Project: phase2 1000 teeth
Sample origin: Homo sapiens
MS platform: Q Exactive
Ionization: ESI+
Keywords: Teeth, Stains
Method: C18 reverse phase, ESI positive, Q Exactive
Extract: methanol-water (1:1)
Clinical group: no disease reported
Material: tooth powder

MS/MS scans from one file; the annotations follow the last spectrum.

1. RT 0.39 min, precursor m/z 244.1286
	mz[116.0704]=100.0 [C5H10NO2+]
	mz[131.0813]=71.9 [C5H11N2O2+]
	mz[173.0918]=50.5 [C7H13N2O3+ loss of C3H5NO]
	mz[86.0600]=36.6 [C4H8NO+]
	mz[244.1288]=22.6 [C10H18N3O4+ precursor]
	mz[141.1020]=20.5 [C7H13N2O+]
	mz[86.0964]=19.7 [C5H12N+]
	mz[127.0864]=17.2 [C6H11N2O+]
	mz[169.0969]=14.8 [C8H13N2O2+ loss of C2H5NO2]
	mz[115.0864]=11.3 [C5H11N2O+]
2. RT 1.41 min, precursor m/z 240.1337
	mz[197.1281]=100.0 [C10H17N2O2+ loss of HNCO]
	mz[86.0964]=73.7 [C5H12N+]
	mz[84.0444]=29.8 [C4H6NO+]
	mz[129.1020]=23.6 [C6H13N2O+]
	mz[225.1230]=15.3
	mz[129.0656]=10.1 [C5H9N2O2+]
	mz[141.0656]=9.9 [C6H9N2O2+ loss of C5H9NO]
	mz[115.0864]=3.2
3. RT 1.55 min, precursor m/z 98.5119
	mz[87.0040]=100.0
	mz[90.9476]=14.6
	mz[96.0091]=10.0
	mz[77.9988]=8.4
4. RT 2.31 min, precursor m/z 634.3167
	mz[171.0762]=100.0 [C7H11N2O3+]
	mz[120.0806]=98.8 [C8H10N+]
	mz[634.3151]=89.2 [C29H44N7O9+ precursor]
	mz[86.0600]=49.4 [C4H8NO+]
	mz[86.0964]=48.1 [C5H12N+]
	mz[143.0815]=37.8 [C6H11N2O2+]
	mz[318.1443]=24.3
	mz[446.2016]=22.7 [C21H28N5O6+]
	mz[299.1707]=21.8
	mz[127.0865]=18.3 [C6H11N2O+]
5. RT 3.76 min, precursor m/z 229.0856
	mz[151.0389]=100.0 [C8H7O3+ loss of C6H6]
	mz[229.0859]=76.1 [C14H13O3+ precursor]
	mz[105.0334]=40.8 [C7H5O+]
	mz[176.1514]=24.1
	mz[95.0855]=18.2
	mz[96.0887]=16.4
	mz[110.1045]=13.4
	mz[212.0655]=11.7
	mz[202.1223]=11.1
	mz[194.1616]=10.3
6. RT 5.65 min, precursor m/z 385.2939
	mz[323.2573]=100.0 [C20H35O3+ loss of C2H6O2]
	mz[279.2312]=45.0 [C18H31O2+]
	mz[153.1272]=26.6 [C10H17O+]
	mz[95.0853]=23.9 [C7H11+]
	mz[81.0699]=22.0 [C6H9+]
	mz[135.1165]=18.4 [C10H15+]
	mz[109.1010]=18.3 [C8H13+]
	mz[261.2206]=18.1
	mz[107.0852]=13.5 [C8H11+]
	mz[93.0698]=12.4 [C7H9+]
7. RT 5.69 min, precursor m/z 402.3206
	mz[323.2573]=100.0 [C20H35O3+ loss of C2H9NO2]
	mz[233.2259]=50.6
	mz[121.1011]=41.9 [C9H13+]
	mz[135.1167]=40.0 [C10H15+]
	mz[81.0699]=34.9 [C6H9+]
	mz[95.0853]=33.1 [C7H11+]
	mz[261.2216]=29.6
	mz[83.0855]=23.1 [C6H11+]
	mz[243.2101]=21.2
	mz[107.0855]=20.1 [C8H11+]
8. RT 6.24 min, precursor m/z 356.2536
	mz[293.1852]=100.0 [C16H25N2O3+ loss of C2H9NO]
	mz[161.1323]=43.6 [C12H17+]
	mz[339.2275]=14.9 [C18H31N2O4+ loss of NH3]
	mz[204.1379]=9.3
	mz[133.1012]=8.6 [C10H13+]
	mz[102.0547]=6.8 [C4H8NO2+]
	mz[338.3427]=6.1
	mz[81.0698]=5.1 [C6H9+]
	mz[128.0703]=5.1 [C6H10NO2+]
	mz[105.0699]=4.5 [C8H9+]

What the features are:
1 (244.1286): Ion formula C10H18N3O4+; adduct and structure open.
2 (240.1337): Ion formula C11H18N3O3+; adduct and structure open. This ion alone may not settle the call.
3 (98.5119): Unknown.
4 (634.3167): Likely formula C29H43N7O9 ([M+H]+, ion C29H44N7O9+). Class: Polypeptides.
5 (229.0856): Likely formula C14H12O3 ([M+H]+, ion C14H13O3+).
Structure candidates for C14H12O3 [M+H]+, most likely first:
  oxybenzone, COc1ccc(C(=O)c2ccccc2)c(O)c1 0.17
  other 0.83
6 (385.2939): Tentative composition C22H41O5+.
7 (402.3206): Likely formula C22H40O5 ([M+NH4]+, ion C22H44NO5+).
Structure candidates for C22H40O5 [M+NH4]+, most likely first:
  CCCCCC=CCC1OC1CCCCCCCC(=O)OCCOCCO (in silico) 0.07
  CCCCCC1OC1CC=CCCCCCCCC(=O)OCCOCCO (in silico) 0.03
  other 0.90
8 (356.2536): Tentative composition C18H34N3O4+.
